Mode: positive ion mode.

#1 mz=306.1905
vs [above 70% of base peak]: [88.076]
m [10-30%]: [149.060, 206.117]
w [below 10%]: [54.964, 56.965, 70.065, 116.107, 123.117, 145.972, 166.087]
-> Level 4: C14H28NO6+. tR 2.9 min.
Assigned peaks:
- 206.117 C12H16NO2+
- 166.087 C9H12NO2+
- 149.060 C9H9O2+
- 123.117 C9H15+
- 116.107 C6H14NO+
- 88.076 C4H10NO+
- 70.065 C4H8N+

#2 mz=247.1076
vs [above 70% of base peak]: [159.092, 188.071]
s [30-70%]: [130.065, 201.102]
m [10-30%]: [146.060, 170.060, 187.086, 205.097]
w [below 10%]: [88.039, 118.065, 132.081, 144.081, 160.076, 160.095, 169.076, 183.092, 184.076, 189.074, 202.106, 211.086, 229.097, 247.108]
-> Level 2: N-Acetyltryptophan | C13H14N2O3 | [M+H]+ | CC(=O)NC(Cc1c[nH]c2ccccc12)C(=O)O Regioisomers cannot be ruled out by MS2. (Organic acids and derivatives / Carboxylic acids and derivatives). tR 2.9 min.
Assigned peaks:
- 247.108 C13H15N2O3+ precursor
- 229.097 C13H13N2O2+
- 211.086 C13H11N2O+
- 205.097 C11H13N2O2+
- 201.102 C12H13N2O+
- 188.071 C11H10NO2+ from *C(Cc1c[nH]c2ccccc12)C(=O)O
- 187.086 C11H11N2O+
- 184.076 C12H10NO+
- 183.092 C12H11N2+
- 170.060 C11H8NO+
- 169.076 C11H9N2+
- 160.076 C10H10NO+
- 159.092 C10H11N2+ tryptophan immonium
- 146.060 C9H8NO+
- 144.081 C10H10N+
- 132.081 C9H10N+ from *Cc1c[nH]c2ccccc12
- 130.065 C9H8N+ indolylmethyl (quinolinium)
- 118.065 C8H8N+ from *c1c[nH]c2ccccc12
- 88.039 C3H6NO2+

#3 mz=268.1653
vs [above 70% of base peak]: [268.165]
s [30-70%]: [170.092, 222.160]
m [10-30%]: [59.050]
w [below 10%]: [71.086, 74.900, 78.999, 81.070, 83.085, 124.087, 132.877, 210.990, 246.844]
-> C13H22N3O3+; most likely C13H21N3O3 as [M+H]+. No structure assigned. Likely class: Carboxylic acids and derivatives. (p = 0.75). tR 3.0 min.
Assigned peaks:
- 268.165 C13H22N3O3+ precursor
- 222.160 C12H20N3O+
- 170.092 C7H12N3O2+
- 124.087 C6H10N3+
- 83.085 C6H11+
- 81.070 C6H9+
- 71.086 C5H11+
- 59.050 C3H7O+
Chance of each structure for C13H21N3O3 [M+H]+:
- CCCCCC(=O)NC(Cc1cncn1C)C(=O)O (in silico): 0.14
- none of these: 0.86

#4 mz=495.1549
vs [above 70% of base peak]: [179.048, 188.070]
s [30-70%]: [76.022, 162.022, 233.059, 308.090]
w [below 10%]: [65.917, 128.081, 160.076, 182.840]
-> C21H27N4O8S+; most likely C21H26N4O8S as [M+H]+. No structure assigned. Likely class: Carboxylic acids and derivatives. (p = 0.95). tR 3.0 min.
Assigned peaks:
- 308.090 C15H16O7+•
- 188.070 C11H10NO2+
- 162.022 C5H8NO3S+
- 160.076 C10H10NO+
- 76.022 C2H6NS+

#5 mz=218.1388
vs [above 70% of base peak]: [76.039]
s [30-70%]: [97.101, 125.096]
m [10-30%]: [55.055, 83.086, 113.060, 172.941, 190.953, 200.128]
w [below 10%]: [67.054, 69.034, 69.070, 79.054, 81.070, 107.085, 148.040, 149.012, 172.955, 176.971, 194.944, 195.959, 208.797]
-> Composition C10H20NO4+; not identified further. Likely class: Carboxylic acids and derivatives. (p = 0.99). tR 3.0 min.
Assigned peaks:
- 200.128 C10H18NO3+
- 125.096 C8H13O+
- 113.060 C6H9O2+
- 107.085 C8H11+
- 97.101 C7H13+
- 83.086 C6H11+
- 79.054 C6H7+
- 76.039 C2H6NO2+
- 69.034 C4H5O+
- 67.054 C5H7+
- 55.055 C4H7+

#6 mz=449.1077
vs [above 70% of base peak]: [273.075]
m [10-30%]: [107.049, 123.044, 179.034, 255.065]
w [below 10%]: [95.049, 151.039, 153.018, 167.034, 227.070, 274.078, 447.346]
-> Composition C21H21O11+; not identified further. (p = 0.99). tR 3.0 min.
Assigned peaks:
- 273.075 C15H13O5+
- 255.065 C15H11O4+
- 179.034 C9H7O4+
- 151.039 C8H7O3+
- 123.044 C7H7O2+
- 107.049 C7H7O+

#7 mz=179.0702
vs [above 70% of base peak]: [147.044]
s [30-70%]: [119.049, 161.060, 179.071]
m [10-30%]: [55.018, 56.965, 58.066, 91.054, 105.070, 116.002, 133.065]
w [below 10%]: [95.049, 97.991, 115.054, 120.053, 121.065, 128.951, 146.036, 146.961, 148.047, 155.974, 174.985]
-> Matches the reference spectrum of Coniferyl aldehyde. Formula C10H10O3, ion [M+H]+, structure COc1cc(C=CC=O)ccc1O. A positional isomer or stereoisomer could give the same spectrum. Belongs to Benzenoids > Phenols. tR 3.1 min.
Assigned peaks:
- 179.071 C10H11O3+ precursor
- 161.060 C10H9O2+
- 147.044 C9H7O2+ coumaroyl acylium
- 133.065 C9H9O+
- 121.065 C8H9O+
- 119.049 C8H7O+
- 115.054 C9H7+
- 105.070 C8H9+
- 95.049 C6H7O+
- 91.054 C7H7+ benzyl/tropylium
- 55.018 C3H3O+

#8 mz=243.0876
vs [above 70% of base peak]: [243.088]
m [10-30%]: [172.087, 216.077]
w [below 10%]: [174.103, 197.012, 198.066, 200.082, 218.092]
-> lumichrome, Cc1cc2nc3[nH]c(=O)[nH]c(=O)c3nc2cc1C; C12H10N4O2, [M+H]+. No standard was run. Likely class: Pteridines and derivatives. (p = 0.95). tR 3.2 min.
Assigned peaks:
- 243.088 C12H11N4O2+ precursor
- 216.077 C11H10N3O2+
- 200.082 C11H10N3O+
- 198.066 C11H8N3O+
- 172.087 C10H10N3+
Chance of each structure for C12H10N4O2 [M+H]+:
- lumichrome, Cc1cc2nc3[nH]c(=O)[nH]c(=O)c3nc2cc1C: 0.95
- none of these: 0.05

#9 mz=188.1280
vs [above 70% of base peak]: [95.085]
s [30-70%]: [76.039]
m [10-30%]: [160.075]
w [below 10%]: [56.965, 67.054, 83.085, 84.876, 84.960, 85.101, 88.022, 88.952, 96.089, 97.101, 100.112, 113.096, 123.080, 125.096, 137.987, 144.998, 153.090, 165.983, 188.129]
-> C9H18NO3+; most likely C9H17NO3 as [M+H]+. No structure assigned. Likely class: Carboxylic acids and derivatives. (p = 0.98). tR 3.2 min.
Assigned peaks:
- 188.129 C9H18NO3+ precursor
- 100.112 C6H14N+
- 95.085 C7H11+
- 76.039 C2H6NO2+
Chance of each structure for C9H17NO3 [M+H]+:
- N-Heptanoylglycine, CCCCCCC(=O)NCC(=O)O: 0.47
- 4-methylhexanoylglycine, CCC(C)CCC(=O)NCC(=O)O: 0.14
- CC(C)CCCC(=O)NCC(=O)O (in silico): 0.04
- none of these: 0.35

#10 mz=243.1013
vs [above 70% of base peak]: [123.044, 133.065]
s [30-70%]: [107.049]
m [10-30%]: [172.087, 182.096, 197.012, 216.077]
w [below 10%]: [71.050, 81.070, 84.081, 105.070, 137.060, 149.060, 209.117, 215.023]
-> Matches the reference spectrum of Equol. Formula C15H14O3, ion [M+H]+, structure Oc1ccc(C2COc3cc(O)ccc3C2)cc1. No standard was run, so an isomer is possible. Class: Phenylpropanoids and polyketides / Isoflavonoids. tR 3.3 min.
Assigned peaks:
- 149.060 C9H9O2+ from *C1COc2cc(O)ccc2C1
- 137.060 C8H9O2+
- 133.065 C9H9O+
- 123.044 C7H7O2+
- 107.049 C7H7O+ hydroxybenzyl
- 105.070 C8H9+

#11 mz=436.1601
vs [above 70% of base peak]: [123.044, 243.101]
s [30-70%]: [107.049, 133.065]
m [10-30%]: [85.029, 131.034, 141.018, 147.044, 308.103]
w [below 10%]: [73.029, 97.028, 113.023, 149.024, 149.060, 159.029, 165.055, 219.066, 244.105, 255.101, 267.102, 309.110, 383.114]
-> C21H26NO9+; most likely C21H22O9 as [M+NH4]+. No structure assigned. Likely class: Isoflavonoids. (p = 0.99). tR 3.3 min.
Assigned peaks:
- 308.103 C19H16O4+•
- 267.102 C17H15O3+
- 243.101 C15H15O3+
- 165.055 C9H9O3+
- 159.029 C6H7O5+
- 149.024 C8H5O3+
- 147.044 C9H7O2+
- 141.018 C6H5O4+
- 133.065 C9H9O+
- 131.034 C5H7O4+
- 123.044 C7H7O2+
- 113.023 C5H5O3+
- 107.049 C7H7O+
- 97.028 C5H5O2+
- 85.029 C4H5O2+
- 73.029 C3H5O2+
Chance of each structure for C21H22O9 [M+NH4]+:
- Equol 7-O-glucuronide, O=C(O)C1OC(Oc2ccc3c(c2)OCC(c2ccc(O)cc2)C3)C(O)C(O)C1O: 0.27
- Equol 4'-O-glucuronide, O=C(O)C1OC(Oc2ccc(C3COc4cc(O)ccc4C3)cc2)C(O)C(O)C1O: 0.09
- none of these: 0.64

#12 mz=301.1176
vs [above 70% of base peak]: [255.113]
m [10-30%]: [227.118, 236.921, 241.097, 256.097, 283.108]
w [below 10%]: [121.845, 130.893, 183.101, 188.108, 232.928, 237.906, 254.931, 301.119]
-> C16H17N2O4+; most likely C16H16N2O4 as [M+H]+. No structure assigned. (p = 0.82). tR 3.3 min.
Assigned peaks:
- 301.119 C16H17N2O4+ precursor
- 283.108 C16H15N2O3+
- 256.097 C15H14NO3+
- 255.113 C15H15N2O2+
- 241.097 C14H13N2O2+
- 227.118 C14H15N2O+
- 188.108 C12H14NO+
Chance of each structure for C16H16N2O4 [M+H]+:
- C=CC1=C(C)C(=CC2=C(C)C(=CCC(=O)O)C(=O)N2)NC1=O (in silico): 0.05
- C=CC1=C(C)C(=O)NC1=CC1=C(C)C(=CCC(=O)O)C(=O)N1 (in silico): 0.05
- none of these: 0.90

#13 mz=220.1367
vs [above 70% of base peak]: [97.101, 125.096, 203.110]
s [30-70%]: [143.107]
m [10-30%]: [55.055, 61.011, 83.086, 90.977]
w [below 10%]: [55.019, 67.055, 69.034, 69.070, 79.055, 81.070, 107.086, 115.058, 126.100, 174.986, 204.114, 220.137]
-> Composition C10H22NO2S+; not identified further. Likely class: Lactones. (p = 0.96). tR 3.3 min.
Assigned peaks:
- 220.137 C10H22NO2S+ precursor
- 203.110 C10H19O2S+
- 143.107 C8H15O2+
- 125.096 C8H13O+
- 115.058 C6H11S+
- 107.086 C8H11+
- 97.101 C7H13+
- 83.086 C6H11+
- 69.034 C4H5O+
- 67.055 C5H7+
- 61.011 C2H5S+
- 55.055 C4H7+

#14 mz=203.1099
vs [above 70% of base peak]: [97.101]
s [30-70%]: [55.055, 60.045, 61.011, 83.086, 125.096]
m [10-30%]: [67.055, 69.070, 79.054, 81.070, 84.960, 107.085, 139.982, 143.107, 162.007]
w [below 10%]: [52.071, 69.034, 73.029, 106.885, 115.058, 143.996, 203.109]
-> Composition C10H19O2S+; not identified further. (p = 0.98). tR 3.3 min.
Assigned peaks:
- 203.109 C10H19O2S+ precursor
- 143.107 C8H15O2+
- 125.096 C8H13O+
- 107.085 C8H11+
- 97.101 C7H13+
- 83.086 C6H11+
- 81.070 C6H9+
- 79.054 C6H7+
- 69.070 C5H9+
- 67.055 C5H7+
- 61.011 C2H5S+
- 55.055 C4H7+

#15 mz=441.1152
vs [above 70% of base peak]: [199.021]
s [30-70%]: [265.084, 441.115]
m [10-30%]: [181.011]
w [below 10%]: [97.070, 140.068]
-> C21H22NaO9+; most likely C21H22O9 as [M+Na]+. No structure assigned. (p = 0.99). tR 3.3 min.
Assigned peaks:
- 441.115 C21H22NaO9+ precursor
- 265.084 C15H14NaO3+
- 199.021 C6H8NaO6+
- 181.011 C6H6NaO5+
Chance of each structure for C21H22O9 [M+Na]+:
- Equol 4'-O-glucuronide, O=C(O)C1OC(Oc2ccc(C3COc4cc(O)ccc4C3)cc2)C(O)C(O)C1O: 0.12
- Equol 7-O-glucuronide, O=C(O)C1OC(Oc2ccc3c(c2)OCC(c2ccc(O)cc2)C3)C(O)C(O)C1O: 0.10
- none of these: 0.78

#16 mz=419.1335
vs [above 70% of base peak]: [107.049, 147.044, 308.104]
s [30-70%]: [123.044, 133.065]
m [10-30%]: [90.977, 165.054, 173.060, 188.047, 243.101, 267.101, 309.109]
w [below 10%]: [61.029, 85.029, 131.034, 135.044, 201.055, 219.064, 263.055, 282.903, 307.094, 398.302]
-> C21H23O9+; most likely C21H22O9 as [M+H]+. No structure assigned. (p = 0.87). tR 3.3 min.
Assigned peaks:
- 308.104 C19H16O4+•
- 267.101 C17H15O3+
- 263.055 C13H11O6+
- 243.101 C15H15O3+
- 219.064 C12H11O4+
- 201.055 C12H9O3+
- 188.047 C11H8O3+•
- 173.060 C11H9O2+
- 165.054 C9H9O3+
- 147.044 C9H7O2+
- 135.044 C8H7O2+
- 133.065 C9H9O+
- 131.034 C5H7O4+
- 123.044 C7H7O2+
- 107.049 C7H7O+
- 85.029 C4H5O2+
- 61.029 C2H5O2+
Chance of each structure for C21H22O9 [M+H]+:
- Equol 7-O-glucuronide, O=C(O)C1OC(Oc2ccc3c(c2)OCC(c2ccc(O)cc2)C3)C(O)C(O)C1O: 0.48
- Equol 4'-O-glucuronide, O=C(O)C1OC(Oc2ccc(C3COc4cc(O)ccc4C3)cc2)C(O)C(O)C1O: 0.11
- none of these: 0.41

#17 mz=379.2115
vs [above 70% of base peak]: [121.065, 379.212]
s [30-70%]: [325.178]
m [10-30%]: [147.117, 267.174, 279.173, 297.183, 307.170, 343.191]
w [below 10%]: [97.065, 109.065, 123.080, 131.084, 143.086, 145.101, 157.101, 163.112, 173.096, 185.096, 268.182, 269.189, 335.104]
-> C21H31O6+; most likely C21H30O6 as [M+H]+. No structure assigned. Likely class: Steroids and steroid derivatives. (p = 0.96). tR 3.3 min.
Assigned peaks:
- 379.212 C21H31O6+ precursor
- 343.191 C21H27O4+
- 307.170 C21H23O2+
- 279.173 C20H23O+
- 269.189 C19H25O+
- 267.174 C19H23O+
- 185.096 C13H13O+
- 173.096 C12H13O+
- 163.112 C11H15O+
- 157.101 C12H13+
- 147.117 C11H15+
- 145.101 C11H13+
- 143.086 C11H11+
- 123.080 C8H11O+
- 121.065 C8H9O+
- 109.065 C7H9O+
- 97.065 C6H9O+
Chance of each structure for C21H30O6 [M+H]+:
- CC12CCC(=O)C=C1CCC1C2C(O)CC2(C)C1CCC2(O)C(=O)C(O)O: 0.14
- 18-hydroxycortisol, CC12CCC(=O)C=C1CCC1C2C(O)CC2(CO)C1CCC2(O)C(=O)CO: 0.08
- CC12CCC(=O)C=C1CC(O)C1C2C(O)CC2(C)C1CCC2(O)C(=O)CO: 0.05
- CC12CCC(=O)C=C1CCC1C2C(O)CC23COC(O)(CO)C2(O)CCC13: 0.05
- CC12CCC(=O)C=C1CCC1C2C(O)CC2(C)C(O)(C(=O)CO)CCC12O: 0.04
- none of these: 0.64

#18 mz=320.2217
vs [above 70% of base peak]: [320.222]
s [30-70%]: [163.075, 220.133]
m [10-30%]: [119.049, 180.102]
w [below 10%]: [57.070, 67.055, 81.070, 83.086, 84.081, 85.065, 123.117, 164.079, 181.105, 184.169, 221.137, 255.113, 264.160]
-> C19H30NO3+; most likely C19H29NO3 as [M+H]+. No structure assigned. Likely class: Benzene and substituted derivatives. (p = 0.99). tR 3.4 min.
Assigned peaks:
- 320.222 C19H30NO3+ precursor
- 220.133 C13H18NO2+
- 184.169 C11H22NO+
- 180.102 C10H14NO2+
- 163.075 C10H11O2+
- 123.117 C9H15+
- 119.049 C8H7O+
- 85.065 C5H9O+
- 84.081 C5H10N+
Chance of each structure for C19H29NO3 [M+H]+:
- Cc1ccc(C(=O)OCCN2C(C)(C)CC(O)CC2(C)C)cc1 (in silico): 0.15
- none of these: 0.85

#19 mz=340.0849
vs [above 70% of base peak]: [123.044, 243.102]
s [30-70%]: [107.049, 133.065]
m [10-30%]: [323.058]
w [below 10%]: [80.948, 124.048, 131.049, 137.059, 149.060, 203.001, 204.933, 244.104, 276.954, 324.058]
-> Composition C15H18NO6S+; not identified further. (p = 0.98). tR 3.4 min.
Assigned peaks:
- 323.058 C15H15O6S+
- 243.102 C15H15O3+
- 133.065 C9H9O+
- 123.044 C7H7O2+
- 107.049 C7H7O+

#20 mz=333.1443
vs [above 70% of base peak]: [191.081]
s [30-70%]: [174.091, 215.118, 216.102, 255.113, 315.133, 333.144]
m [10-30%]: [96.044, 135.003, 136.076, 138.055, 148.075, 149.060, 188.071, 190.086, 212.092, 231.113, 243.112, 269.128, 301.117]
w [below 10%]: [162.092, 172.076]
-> C17H21N2O5+; most likely C17H20N2O5 as [M+H]+. No structure assigned. (p = 0.86). tR 3.5 min.
Assigned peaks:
- 333.144 C17H21N2O5+ precursor
- 315.133 C17H19N2O4+
- 301.117 C16H17N2O4+
- 269.128 C16H17N2O2+
- 255.113 C15H15N2O2+
- 243.112 C14H15N2O2+
- 231.113 C13H15N2O2+
- 216.102 C13H14NO2+
- 215.118 C13H15N2O+
- 212.092 C10H14NO4+
- 191.081 C10H11N2O2+
- 190.086 C11H12NO2+
- 188.071 C11H10NO2+
- 174.091 C11H12NO+
- 172.076 C11H10NO+
- 162.092 C10H12NO+
- 149.060 C9H9O2+
- 148.075 C9H10NO+
- 138.055 C7H8NO2+
- 136.076 C8H10NO+
- 135.003 C2H3N2O5+
- 96.044 C5H6NO+
